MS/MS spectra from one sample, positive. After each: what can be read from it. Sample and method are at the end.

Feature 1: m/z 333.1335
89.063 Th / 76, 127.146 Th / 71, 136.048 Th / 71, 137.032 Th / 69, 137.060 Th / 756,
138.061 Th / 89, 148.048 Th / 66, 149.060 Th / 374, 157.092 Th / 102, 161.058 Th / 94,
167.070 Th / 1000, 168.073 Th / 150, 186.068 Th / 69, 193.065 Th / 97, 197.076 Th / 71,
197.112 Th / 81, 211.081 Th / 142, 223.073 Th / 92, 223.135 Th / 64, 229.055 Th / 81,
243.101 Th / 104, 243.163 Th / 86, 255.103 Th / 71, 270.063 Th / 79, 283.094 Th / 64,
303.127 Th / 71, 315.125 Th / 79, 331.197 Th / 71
Composition C18H21O6+; not identified further. Estimated probability 0.93. tR 2.3 min.
Assigned peaks: 137.060: C8H9O2+; 149.060: C9H9O2+; 167.070: C9H11O3+; 243.101: C15H15O3+; 255.103: C16H15O3+; 283.094: C17H15O4+; 315.125: C18H19O5+

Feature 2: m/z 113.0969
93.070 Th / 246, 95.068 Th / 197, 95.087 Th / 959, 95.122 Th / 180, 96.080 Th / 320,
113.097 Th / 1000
Likely formula C7H12O ([M+H]+, ion C7H13O+). Class: Organooxygen compounds. Estimated probability 0.94. tR 2.7 min.
Candidates for C7H12O [M+H]+, with the chance of each: 2-methylcyclohexanone, CC1CCCCC1=O (32%); 4-Heptenal, CCC=CCCC=O (5%); 5-Methyl-5-hexen-2-one, C=C(C)CCC(C)=O (5%); 5-Hepten-2-one, CC=CCCC(C)=O (5%); 4-methylcyclohexanone, CC1CCC(=O)CC1 (4%); none of these (49%)
Assigned peaks: 95.087: C7H11+; 113.097: precursor

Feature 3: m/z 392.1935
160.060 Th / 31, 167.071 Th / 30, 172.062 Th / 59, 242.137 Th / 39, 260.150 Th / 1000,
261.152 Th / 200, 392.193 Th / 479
Likely formula C18H25N5O5 ([M+H]+, ion C18H26N5O5+). Class: Purine nucleosides. Estimated probability 0.93. tR 2.9 min.
Candidates for C18H25N5O5 [M+H]+, with the chance of each: CCCCCC(O)c1cnc2c3ncn(C4OC(CO)C(O)C4O)c3ncn12 (in silico) (19%); CCCCCC(O)C#Cc1nc(N)c2ncn(C3OC(CO)C(O)C3O)c2n1 (12%); none of these (69%)
Assigned peaks: 260.150: C13H18N5O+; 392.193: precursor

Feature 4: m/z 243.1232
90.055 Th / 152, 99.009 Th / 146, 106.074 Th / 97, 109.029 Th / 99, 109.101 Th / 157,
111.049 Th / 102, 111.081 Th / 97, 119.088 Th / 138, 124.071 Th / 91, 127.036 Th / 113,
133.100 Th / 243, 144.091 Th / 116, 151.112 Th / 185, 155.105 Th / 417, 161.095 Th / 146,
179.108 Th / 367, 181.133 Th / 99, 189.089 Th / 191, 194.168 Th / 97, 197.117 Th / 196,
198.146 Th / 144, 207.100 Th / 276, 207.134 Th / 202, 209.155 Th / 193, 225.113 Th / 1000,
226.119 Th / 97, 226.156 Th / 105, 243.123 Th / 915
Tentative composition C12H19O5+. Estimated probability 0.80. tR 3.5 min.
Assigned peaks: 99.009: C4H3O3+; 109.029: C6H5O2+; 109.101: C8H13+; 111.081: C7H11O+; 133.100: C10H13+; 151.112: C10H15O+; 155.105: C9H15O2+; 161.095: C11H13O+; 179.108: C11H15O2+; 189.089: C12H13O2+; 197.117: C11H17O3+; 207.100: C12H15O3+; 225.113: C12H17O4+; 243.123: precursor

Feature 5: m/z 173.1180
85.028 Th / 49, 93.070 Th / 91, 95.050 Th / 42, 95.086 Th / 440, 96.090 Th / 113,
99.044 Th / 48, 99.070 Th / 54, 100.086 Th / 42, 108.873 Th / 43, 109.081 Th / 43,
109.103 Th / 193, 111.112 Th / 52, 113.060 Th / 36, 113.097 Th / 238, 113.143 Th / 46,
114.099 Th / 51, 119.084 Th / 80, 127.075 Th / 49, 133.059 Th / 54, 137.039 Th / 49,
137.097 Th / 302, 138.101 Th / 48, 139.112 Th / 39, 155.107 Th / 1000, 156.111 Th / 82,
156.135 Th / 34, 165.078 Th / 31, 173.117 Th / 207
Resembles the [M+H]+ spectrum of gamma-Decalactone (CCCCCCC1CCC(=O)O1, m/z 171.1380); the precursor differs by +O -CH2. Likely C9H16O3, observed as [M+H]+. Treat the relationship as a lead only. tR 3.6 min.
Assigned peaks: 85.028: C4H5O2+; 93.070: C7H9+; 95.050: C6H7O+; 95.086: C7H11+; 99.044: C5H7O2+; 109.103: C8H13+; 113.060: C6H9O2+; 113.097: C7H13O+; 119.084: C9H11+; 127.075: C7H11O2+; 137.097: C9H13O+; 155.107: C9H15O2+; 173.117: precursor

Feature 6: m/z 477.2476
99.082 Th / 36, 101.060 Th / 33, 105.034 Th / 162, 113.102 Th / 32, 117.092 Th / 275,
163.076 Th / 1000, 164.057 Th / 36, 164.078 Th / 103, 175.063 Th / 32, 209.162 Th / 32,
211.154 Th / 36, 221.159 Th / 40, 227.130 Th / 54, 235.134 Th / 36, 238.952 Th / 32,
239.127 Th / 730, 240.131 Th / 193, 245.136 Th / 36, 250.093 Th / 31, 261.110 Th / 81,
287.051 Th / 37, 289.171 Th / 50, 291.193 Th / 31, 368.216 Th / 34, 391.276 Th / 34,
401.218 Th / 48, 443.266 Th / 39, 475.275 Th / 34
Composition C26H37O8+; not identified further. Class: Benzene and substituted derivatives. Estimated probability 0.99. tR 4.1 min.
Assigned peaks: 105.034: C7H5O+; 117.092: C6H13O2+; 163.076: C10H11O2+; 227.130: C12H19O4+; 239.127: C13H19O4+; 261.110: C15H17O4+; 401.218: C20H33O8+

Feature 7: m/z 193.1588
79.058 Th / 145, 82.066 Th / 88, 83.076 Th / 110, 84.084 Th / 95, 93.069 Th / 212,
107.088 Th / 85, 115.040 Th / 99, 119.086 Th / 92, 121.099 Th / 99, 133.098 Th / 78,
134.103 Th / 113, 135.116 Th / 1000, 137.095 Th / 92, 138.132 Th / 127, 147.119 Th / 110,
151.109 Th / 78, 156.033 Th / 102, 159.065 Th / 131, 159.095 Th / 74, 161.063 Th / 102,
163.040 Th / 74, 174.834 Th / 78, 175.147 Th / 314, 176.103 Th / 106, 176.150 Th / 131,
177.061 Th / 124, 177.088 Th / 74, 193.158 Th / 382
Composition C13H21O+; not identified further. Estimated probability 0.99. tR 4.7 min.
Candidates for C13H20O [M+H]+, with the chance of each: beta-ionone, CC(=O)C=CC1=C(C)CCCC1(C)C (16%); Ionone, CC(=O)C=CC1C(C)=CCCC1(C)C (12%); gamma-ionone, C=C1CCCC(C)(C)C1C=CC(C)=O (7%); 4-(2,4,6-trimethylcyclohex-3-en-1-yl)but-3-en-2-one, CC(=O)C=CC1C(C)C=C(C)CC1C (3%); none of these (62%)
Assigned peaks: 93.069: C7H9+; 119.086: C9H11+; 135.116: C10H15+; 137.095: C9H13O+; 175.147: C13H19+; 193.158: precursor

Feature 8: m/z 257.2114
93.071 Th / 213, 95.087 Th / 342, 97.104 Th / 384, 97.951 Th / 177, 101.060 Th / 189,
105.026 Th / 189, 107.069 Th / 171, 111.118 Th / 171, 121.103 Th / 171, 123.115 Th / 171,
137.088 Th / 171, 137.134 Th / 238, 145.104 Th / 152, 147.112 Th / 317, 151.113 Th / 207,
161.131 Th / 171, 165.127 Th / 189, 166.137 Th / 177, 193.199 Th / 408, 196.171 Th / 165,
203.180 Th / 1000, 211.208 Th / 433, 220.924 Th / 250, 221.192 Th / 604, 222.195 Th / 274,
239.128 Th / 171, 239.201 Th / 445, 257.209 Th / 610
Composition C15H29O3+; not identified further. Estimated probability 0.92. tR 5.6 min.
Assigned peaks: 93.071: C7H9+; 95.087: C7H11+; 101.060: C5H9O2+; 107.069: C4H11O3+; 111.118: C8H15+; 121.103: C9H13+; 137.134: C10H17+; 161.131: C12H17+; 203.180: C15H23+; 221.192: C15H25O+; 239.201: C15H27O2+; 257.209: precursor

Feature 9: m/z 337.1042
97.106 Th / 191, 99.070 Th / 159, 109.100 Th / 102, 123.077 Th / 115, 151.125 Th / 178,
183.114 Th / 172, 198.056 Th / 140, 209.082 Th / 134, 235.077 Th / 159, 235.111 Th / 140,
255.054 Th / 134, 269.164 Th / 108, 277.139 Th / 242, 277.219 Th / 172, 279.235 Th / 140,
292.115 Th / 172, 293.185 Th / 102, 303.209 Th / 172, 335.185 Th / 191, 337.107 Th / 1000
No annotation. tR 6.4 min.

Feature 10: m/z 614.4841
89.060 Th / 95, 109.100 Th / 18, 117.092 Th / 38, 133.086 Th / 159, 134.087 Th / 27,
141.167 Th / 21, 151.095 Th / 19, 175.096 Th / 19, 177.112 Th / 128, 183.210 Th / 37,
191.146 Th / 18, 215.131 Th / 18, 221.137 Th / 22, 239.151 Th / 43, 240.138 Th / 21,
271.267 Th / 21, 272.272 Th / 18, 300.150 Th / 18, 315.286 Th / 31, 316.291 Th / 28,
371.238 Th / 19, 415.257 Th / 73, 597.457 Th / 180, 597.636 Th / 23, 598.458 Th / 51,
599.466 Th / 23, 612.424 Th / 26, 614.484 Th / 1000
Composition C31H68NO10+; not identified further. Class: Organooxygen compounds. Estimated probability 0.98. tR 6.8 min.
Assigned peaks: 89.060: C4H9O2+; 109.100: C8H13+; 117.092: C6H13O2+; 133.086: C6H13O3+; 151.095: C6H15O4+; 175.096: C8H15O4+; 177.112: C8H17O4+; 183.210: C13H27+; 221.137: C10H21O5+; 240.138: C16H18NO+; 315.286: C19H39O3+; 415.257: C18H39O10+; 597.457: C31H65O10+; 614.484: precursor

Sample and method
Instrument: maXis
This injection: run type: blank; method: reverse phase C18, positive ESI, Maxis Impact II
Project: Lululemon clothes study
